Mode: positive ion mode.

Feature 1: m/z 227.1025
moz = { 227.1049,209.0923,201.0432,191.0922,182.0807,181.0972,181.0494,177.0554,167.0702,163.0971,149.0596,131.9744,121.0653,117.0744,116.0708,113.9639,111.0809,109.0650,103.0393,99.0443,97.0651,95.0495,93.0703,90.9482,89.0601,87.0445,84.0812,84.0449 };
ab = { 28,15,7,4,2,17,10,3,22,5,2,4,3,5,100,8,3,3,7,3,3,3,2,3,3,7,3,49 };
ann = ["precursor","C10H13N2O3+","","","C9H12NO3+","C9H13N2O2+","","","C9H11O3+","","","","","","C5H10NO2+","","","","","","","","","","","","C5H10N+","C4H6NO+"]
Annotation?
C10H14N2O4, [M+H]+: PyroGlu-Pro or an isomer (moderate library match). O=C1CCC(C(=O)N2CCCC2C(=O)O)N1. Belongs to Carboxylic acids and derivatives. RT 0.6 min.

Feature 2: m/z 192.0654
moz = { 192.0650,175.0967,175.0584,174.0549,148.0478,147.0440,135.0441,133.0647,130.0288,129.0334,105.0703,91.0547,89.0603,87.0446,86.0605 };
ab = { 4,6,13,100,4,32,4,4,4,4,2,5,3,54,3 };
ann = ["precursor","","","C10H8NO2+","","C9H7O2+","","","","C9H5O+","","C7H7+","","C4H7O2+",""]
What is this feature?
The ion is C10H10NO3+. Class: Isoindoles and derivatives. Estimated probability 1.00. RT 0.7 min.

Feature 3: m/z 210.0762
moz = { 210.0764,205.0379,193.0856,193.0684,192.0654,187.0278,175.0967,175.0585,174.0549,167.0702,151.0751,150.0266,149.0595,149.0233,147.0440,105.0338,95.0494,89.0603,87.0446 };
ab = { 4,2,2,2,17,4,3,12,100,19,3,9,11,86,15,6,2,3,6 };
ann = ["precursor","","","","C10H10NO3+","","","","C10H8NO2+","C9H11O3+","","","C9H9O2+","C8H5O3+","C9H7O2+","C7H5O+","","","C4H7O2+"]
Identity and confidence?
Likely formula C10H11NO4 ([M+H]+, ion C10H12NO4+). Estimated probability 0.98. RT 0.8 min.
Candidates for C10H11NO4 [M+H]+, with the chance of each: 2-(2-aminoethoxycarbonyl)benzoic acid, NCCOC(=O)c1ccccc1C(=O)O, p=0.07; 2-(2-hydroxyethylcarbamoyl)benzoic acid, O=C(O)c1ccccc1C(=O)NCCO, p=0.05; other, p=0.88

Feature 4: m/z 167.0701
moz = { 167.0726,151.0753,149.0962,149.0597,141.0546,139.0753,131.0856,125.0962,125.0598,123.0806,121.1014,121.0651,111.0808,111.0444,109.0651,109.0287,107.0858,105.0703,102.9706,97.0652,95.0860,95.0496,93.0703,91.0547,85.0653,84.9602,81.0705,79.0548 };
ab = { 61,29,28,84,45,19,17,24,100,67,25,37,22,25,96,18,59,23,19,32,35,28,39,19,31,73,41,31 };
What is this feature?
Unassigned. RT 1.1 min.

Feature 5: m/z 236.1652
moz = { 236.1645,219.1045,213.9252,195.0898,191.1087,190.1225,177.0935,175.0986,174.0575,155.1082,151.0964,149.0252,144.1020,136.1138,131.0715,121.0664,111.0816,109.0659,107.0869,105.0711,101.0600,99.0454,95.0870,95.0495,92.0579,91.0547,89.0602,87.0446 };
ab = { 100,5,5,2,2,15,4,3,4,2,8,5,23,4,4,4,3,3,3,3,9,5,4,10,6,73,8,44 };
ann = ["precursor","","","","","C12H16NO+","","","","","","","C7H14NO2+","","","","","C7H9O+","","","C5H9O2+","","","C6H7O+","","C7H7+","","C4H7O2+"]
What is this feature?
The ion is C14H22NO2+. Estimated probability 0.99. RT 1.4 min.

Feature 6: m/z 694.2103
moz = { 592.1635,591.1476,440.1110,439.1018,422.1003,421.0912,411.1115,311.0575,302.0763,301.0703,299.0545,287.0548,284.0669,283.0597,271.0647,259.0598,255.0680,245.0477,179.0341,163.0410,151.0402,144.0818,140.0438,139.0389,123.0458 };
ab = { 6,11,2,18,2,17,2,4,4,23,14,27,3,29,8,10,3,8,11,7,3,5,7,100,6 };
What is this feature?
No confident match or formula. RT 1.6 min.

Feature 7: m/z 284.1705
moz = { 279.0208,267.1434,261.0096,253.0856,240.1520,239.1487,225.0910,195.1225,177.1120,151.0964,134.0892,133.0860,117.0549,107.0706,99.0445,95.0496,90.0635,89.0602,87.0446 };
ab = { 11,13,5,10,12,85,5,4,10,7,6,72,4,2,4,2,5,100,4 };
ann = ["","C11H23O7+","","","","C10H23O6+","","C8H19O5+","C8H17O4+","C6H15O4+","","","C5H9O3+","","","","","C4H9O2+",""]
Identity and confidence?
Likely formula C11H22O7 ([M+NH4]+, ion C11H26NO7+). Estimated probability 0.97. RT 1.8 min.
Candidates for C11H22O7 [M+NH4]+, with the chance of each: O=COCCOCCOCCOCCOCCO (in silico), p=0.21; other, p=0.79

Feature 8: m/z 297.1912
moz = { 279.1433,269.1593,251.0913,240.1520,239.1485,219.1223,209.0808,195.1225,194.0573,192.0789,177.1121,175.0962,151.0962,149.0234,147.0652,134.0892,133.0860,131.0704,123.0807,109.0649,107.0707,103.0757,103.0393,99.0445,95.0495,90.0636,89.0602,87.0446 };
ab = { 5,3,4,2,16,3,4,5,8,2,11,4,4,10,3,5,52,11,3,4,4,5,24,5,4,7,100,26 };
ann = ["","","","","C10H23O6+","","","C8H19O5+","","","C8H17O4+","","","","","","","C6H11O3+","","","","C5H11O2+","C4H7O3+","C5H7O2+","C6H7O+","","C4H9O2+","C4H7O2+"]
Identity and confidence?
Likely formula C13H28O7 ([M+H]+, ion C13H29O7+). Class: Organooxygen compounds. Estimated probability 0.92. RT 1.9 min.
Candidates for C13H28O7 [M+H]+, with the chance of each: hexaethylene glycol monomethyl ether, COCCOCCOCCOCCOCCOCCO, p=0.19; CC(CO)OCCOCCOCCOCCOCCO (in silico), p=0.11; OCCCOCCOCCOCCOCCOCCO, p=0.10; CC(O)COCCOCCOCCOCCOCCO, p=0.09; other, p=0.51

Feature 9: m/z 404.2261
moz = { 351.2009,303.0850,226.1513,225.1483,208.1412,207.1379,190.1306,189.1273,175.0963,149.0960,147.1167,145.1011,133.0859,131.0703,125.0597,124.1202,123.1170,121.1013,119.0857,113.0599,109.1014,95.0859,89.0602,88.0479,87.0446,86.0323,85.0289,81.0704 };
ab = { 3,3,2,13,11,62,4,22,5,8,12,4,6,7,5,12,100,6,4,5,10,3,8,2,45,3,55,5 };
ann = ["","","","C13H21O3+","","C13H19O2+","","C13H17O+","C8H15O4+","C10H13O+","C11H15+","","","C6H11O3+","C7H9O2+","","C9H15+","C9H13+","","C6H9O2+","C8H13+","","C4H9O2+","","C4H7O2+","","C4H5O2+","C6H9+"]
Best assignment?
Likely formula C19H30O8 ([M+NH4]+, ion C19H34NO8+). Class: Prenol lipids. Estimated probability 0.95. RT 2.0 min.
Candidates for C19H30O8 [M+NH4]+, with the chance of each: CC(=O)C=C(O)C1=C(C)CC(OC2OC(CO)C(O)C(O)C2O)CC1(C)C, p=0.23; CC(=O)C=CC12OC1(C)CC(OC1OC(CO)C(O)C(O)C1O)CC2(C)C, p=0.08; Sonchuionoside C, CC(=O)C=CC1=C(C)C(O)C(OC2OC(CO)C(O)C(O)C2O)CC1(C)C, p=0.06; Citroside A, CC(=O)C=C=C1C(C)(C)CC(O)CC1(C)OC1OC(CO)C(O)C(O)C1O, p=0.04; other, p=0.59

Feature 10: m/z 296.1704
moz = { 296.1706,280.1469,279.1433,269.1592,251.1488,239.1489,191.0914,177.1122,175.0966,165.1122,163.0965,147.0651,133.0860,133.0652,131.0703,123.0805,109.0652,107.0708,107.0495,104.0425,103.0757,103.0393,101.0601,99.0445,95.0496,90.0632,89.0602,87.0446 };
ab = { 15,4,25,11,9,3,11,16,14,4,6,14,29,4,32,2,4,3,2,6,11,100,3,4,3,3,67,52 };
ann = ["precursor","","C12H23O7+","C11H25O7+","C11H23O6+","","C8H15O5+","C8H17O4+","C8H15O4+","C7H17O4+","C7H15O4+","C6H11O4+","","C9H9O+","C6H11O3+","","C7H9O+","","","","C5H11O2+","C4H7O3+","","C5H7O2+","","","C4H9O2+","C4H7O2+"]
What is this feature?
Likely formula C12H22O7 ([M+NH4]+, ion C12H26NO7+). Estimated probability 0.95. RT 2.0 min.
Candidates for C12H22O7 [M+NH4]+, with the chance of each: 1,4,7,10,13,16-hexaoxacyclooctadecan-2-one, O=C1COCCOCCOCCOCCOCCO1, p=0.49; other, p=0.51

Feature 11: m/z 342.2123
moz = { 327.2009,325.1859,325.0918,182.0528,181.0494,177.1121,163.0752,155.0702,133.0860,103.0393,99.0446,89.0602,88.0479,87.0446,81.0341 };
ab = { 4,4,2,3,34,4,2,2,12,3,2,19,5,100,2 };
ann = ["","C14H29O8+","","","C9H9O4+","","","","","","","C4H9O2+","","C4H7O2+",""]
What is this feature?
Likely formula C14H28O8 ([M+NH4]+, ion C14H32NO8+). Estimated probability 0.98. RT 2.2 min.
Candidates for C14H28O8 [M+NH4]+, with the chance of each: formylmethyl hexaethylene glycol, O=CCOCCOCCOCCOCCOCCOCCO, p=0.16; other, p=0.84

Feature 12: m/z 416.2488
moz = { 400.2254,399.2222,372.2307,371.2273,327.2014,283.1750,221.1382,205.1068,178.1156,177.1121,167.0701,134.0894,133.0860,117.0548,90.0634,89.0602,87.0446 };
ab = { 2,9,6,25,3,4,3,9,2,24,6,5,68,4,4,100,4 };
ann = ["","C17H35O10+","","C16H35O9+","","","","C9H17O5+","","C8H17O4+","C9H11O3+","","","","","C4H9O2+","C4H7O2+"]
What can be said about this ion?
Likely formula C17H34O10 ([M+NH4]+, ion C17H38NO10+). Estimated probability 0.92. RT 2.3 min.
Candidates for C17H34O10 [M+NH4]+, with the chance of each: O=COCCOCCOCCOCCOCCOCCOCCOCCO (in silico), p=0.20; other, p=0.80

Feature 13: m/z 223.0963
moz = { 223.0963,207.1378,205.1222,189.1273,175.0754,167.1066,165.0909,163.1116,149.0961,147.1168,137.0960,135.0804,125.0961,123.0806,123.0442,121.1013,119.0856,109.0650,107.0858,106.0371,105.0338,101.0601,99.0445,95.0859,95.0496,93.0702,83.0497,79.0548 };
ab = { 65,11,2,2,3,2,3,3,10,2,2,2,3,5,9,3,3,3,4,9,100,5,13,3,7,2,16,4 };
ann = ["precursor","","","","","","","","C10H13O+","","","","","C8H11O+","C7H7O2+","","","","","","C7H5O+","C5H9O2+","C5H7O2+","","C6H7O+","","C5H7O+","C6H7+"]
What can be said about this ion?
The ion is C12H15O4+. Class: Benzene and substituted derivatives. Estimated probability 1.00. RT 2.4 min.

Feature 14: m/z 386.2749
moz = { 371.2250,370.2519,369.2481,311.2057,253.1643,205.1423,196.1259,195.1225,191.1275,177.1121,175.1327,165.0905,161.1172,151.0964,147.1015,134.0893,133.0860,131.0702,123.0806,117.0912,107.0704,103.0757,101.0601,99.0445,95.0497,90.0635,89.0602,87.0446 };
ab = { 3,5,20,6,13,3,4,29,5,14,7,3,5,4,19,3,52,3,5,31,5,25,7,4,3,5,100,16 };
ann = ["","","C17H37O8+","C14H31O7+","C11H25O6+","","","C8H19O5+","C9H19O4+","C8H17O4+","C9H19O3+","","C8H17O3+","","C7H15O3+","","","","C8H11O+","C6H13O2+","C4H11O3+","C5H11O2+","C5H9O2+","","","","C4H9O2+","C4H7O2+"]
Which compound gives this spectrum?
Likely formula C17H36O8 ([M+NH4]+, ion C17H40NO8+). Class: Organooxygen compounds. Estimated probability 0.91. RT 2.6 min.
Candidates for C17H36O8 [M+NH4]+, with the chance of each: CC(O)COC(C)COC(C)COCCOCCOCCOCCO (in silico), p=0.07; CC(CO)OCC(C)OCC(C)OCCOCCOCCOCCO (in silico), p=0.06; other, p=0.87

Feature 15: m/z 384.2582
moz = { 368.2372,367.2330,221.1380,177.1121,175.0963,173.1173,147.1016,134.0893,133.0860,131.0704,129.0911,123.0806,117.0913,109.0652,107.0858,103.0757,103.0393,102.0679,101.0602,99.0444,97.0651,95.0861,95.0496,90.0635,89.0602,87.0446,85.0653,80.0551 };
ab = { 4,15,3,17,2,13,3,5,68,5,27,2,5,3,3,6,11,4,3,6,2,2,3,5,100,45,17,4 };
ann = ["","C17H35O8+","","C8H17O4+","","C9H17O3+","","","","C6H11O3+","C7H13O2+","","C6H13O2+","","","C5H11O2+","C4H7O3+","","","C5H7O2+","","","","","C4H9O2+","C4H7O2+","C5H9O+",""]
What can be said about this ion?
Likely formula C17H34O8 ([M+NH4]+, ion C17H38NO8+). Estimated probability 0.95. RT 2.7 min.
Candidates for C17H34O8 [M+NH4]+, with the chance of each: C=CCOCCOCCOCCOCCOCCOCCOCCO, p=0.25; 1,4,7,10,13,16,19,22-octaoxacyclopentacosane, C1COCCOCCOCCOCCOCCOCCOCCOC1, p=0.05; other, p=0.70

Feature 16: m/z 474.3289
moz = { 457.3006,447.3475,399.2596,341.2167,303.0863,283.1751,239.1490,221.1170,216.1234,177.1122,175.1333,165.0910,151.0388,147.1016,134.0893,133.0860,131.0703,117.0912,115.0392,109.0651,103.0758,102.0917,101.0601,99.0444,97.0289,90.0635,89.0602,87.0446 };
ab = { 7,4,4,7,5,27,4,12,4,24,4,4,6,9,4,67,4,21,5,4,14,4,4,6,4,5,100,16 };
ann = ["C21H45O10+","","C18H39O9+","C15H33O8+","","C12H27O7+","","C13H17O3+","C10H18NO4+","C8H17O4+","","","C8H7O3+","C7H15O3+","","","","C6H13O2+","C5H7O3+","C7H9O+","C5H11O2+","","C5H9O2+","C5H7O2+","","","C4H9O2+","C4H7O2+"]
What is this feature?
Likely formula C21H44O10 ([M+NH4]+, ion C21H48NO10+). Class: Organooxygen compounds. Estimated probability 0.96. RT 2.8 min.
Candidates for C21H44O10 [M+NH4]+, with the chance of each: CC(CO)OCC(C)OCC(C)OCCOCCOCCOCCOCCOCCO (in silico), p=0.15; CC(O)COC(C)COC(C)COCCOCCOCCOCCOCCOCCO (in silico), p=0.04; other, p=0.81

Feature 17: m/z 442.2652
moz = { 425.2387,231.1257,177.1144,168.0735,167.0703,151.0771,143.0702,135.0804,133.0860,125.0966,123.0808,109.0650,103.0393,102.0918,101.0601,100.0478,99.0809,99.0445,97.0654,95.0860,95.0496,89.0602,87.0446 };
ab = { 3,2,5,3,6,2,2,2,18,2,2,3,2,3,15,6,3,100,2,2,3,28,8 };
ann = ["","","","","C9H11O3+","","","","","","","","","","C5H9O2+","","","C5H7O2+","","","","C4H9O2+","C4H7O2+"]
Best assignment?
Likely formula C19H36O10 ([M+NH4]+, ion C19H40NO10+). Estimated probability 0.94. RT 2.8 min.
Candidates for C19H36O10 [M+NH4]+, with the chance of each: C=CC(=O)OCCOCCOCCOCCOCCOCCOCCOCCO, p=0.22; other, p=0.78

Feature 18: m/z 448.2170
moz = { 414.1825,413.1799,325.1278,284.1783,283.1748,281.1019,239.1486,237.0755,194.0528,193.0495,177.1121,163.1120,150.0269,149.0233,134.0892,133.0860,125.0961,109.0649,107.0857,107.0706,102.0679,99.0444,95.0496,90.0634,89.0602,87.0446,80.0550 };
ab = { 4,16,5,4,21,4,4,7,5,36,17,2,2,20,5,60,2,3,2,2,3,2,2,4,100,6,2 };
ann = ["","C20H29O9+","","","C12H27O7+","","","C12H13O5+","","C10H9O4+","C8H17O4+","","","C8H5O3+","","","","","","","","","","","C4H9O2+","C4H7O2+",""]
Identity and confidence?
Likely formula C20H30O10 ([M+NH4]+, ion C20H34NO10+). Class: Benzene and substituted derivatives. Estimated probability 0.94. RT 2.9 min.
Candidates for C20H30O10 [M+NH4]+, with the chance of each: O=C(OCCOCCOCCO)c1ccccc1C(=O)OCCOCCOCCO, p=0.43; O=C(OCCOCCOCCO)c1ccc(C(=O)OCCOCCOCCO)cc1, p=0.06; O=C(OCCOCCO)c1ccccc1C(=O)OCCOCCOCCOCCO (in silico), p=0.05; other, p=0.46

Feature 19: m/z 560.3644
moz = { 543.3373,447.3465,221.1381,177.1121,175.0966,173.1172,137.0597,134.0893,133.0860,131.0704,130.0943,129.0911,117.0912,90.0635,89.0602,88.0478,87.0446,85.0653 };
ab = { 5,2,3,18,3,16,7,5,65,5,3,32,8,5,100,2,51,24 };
ann = ["C25H51O12+","","","C8H17O4+","","C9H17O3+","C8H9O2+","","","C6H11O3+","","C7H13O2+","C6H13O2+","","C4H9O2+","","C4H7O2+","C5H9O+"]
What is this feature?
Likely formula C25H50O12 ([M+NH4]+, ion C25H54NO12+). Class: Organooxygen compounds. Estimated probability 0.95. RT 3.0 min.
Candidates for C25H50O12 [M+NH4]+, with the chance of each: C=CCOCCOCCOCCOCCOCCOCCOCCOCCOCCOCCOCCO, p=0.44; CC(C)(C)OC(=O)CCOCCOCCOCCOCCOCCOCCOCCOCCOCCO, p=0.05; C=C(C)OCCOCCOCCOCCOCCOCCOCCOCCOCCOCCOCCO (in silico), p=0.03; other, p=0.48

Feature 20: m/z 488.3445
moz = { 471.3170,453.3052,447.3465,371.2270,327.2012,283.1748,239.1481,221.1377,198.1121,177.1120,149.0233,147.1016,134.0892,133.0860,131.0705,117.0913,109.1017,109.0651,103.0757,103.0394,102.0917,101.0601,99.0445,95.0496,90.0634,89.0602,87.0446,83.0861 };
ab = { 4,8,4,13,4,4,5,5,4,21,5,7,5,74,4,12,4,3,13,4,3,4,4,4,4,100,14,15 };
ann = ["","C22H45O9+","","C16H35O9+","","","C10H23O6+","C10H21O5+","C10H16NO3+","C8H17O4+","C8H5O3+","C7H15O3+","","","C6H11O3+","C6H13O2+","","","C5H11O2+","C4H7O3+","","","","","","C4H9O2+","C4H7O2+","C6H11+"]
What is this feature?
Likely formula C22H46O10 ([M+NH4]+, ion C22H50NO10+). Estimated probability 0.94. RT 3.0 min.
Candidates for C22H46O10 [M+NH4]+, with the chance of each: CCCCC(O)COCCOCCOCCOCCOCCOCCOCCOCCO, p=0.17; CC(C)CC(O)COCCOCCOCCOCCOCCOCCOCCOCCO, p=0.04; CCC(C)C(O)COCCOCCOCCOCCOCCOCCOCCOCCO, p=0.04; CCCCOCCOCCOCCOCCOCCOCCOCCOCCOCCO, p=0.04; other, p=0.71

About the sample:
Listed for the study as a whole: Homo sapiens, environmental samples
MS platform: Orbitrap (Q-Exactive)
Study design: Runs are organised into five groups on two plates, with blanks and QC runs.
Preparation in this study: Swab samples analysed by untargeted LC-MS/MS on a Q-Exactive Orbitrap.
Sample metadata: material: swab
Accession: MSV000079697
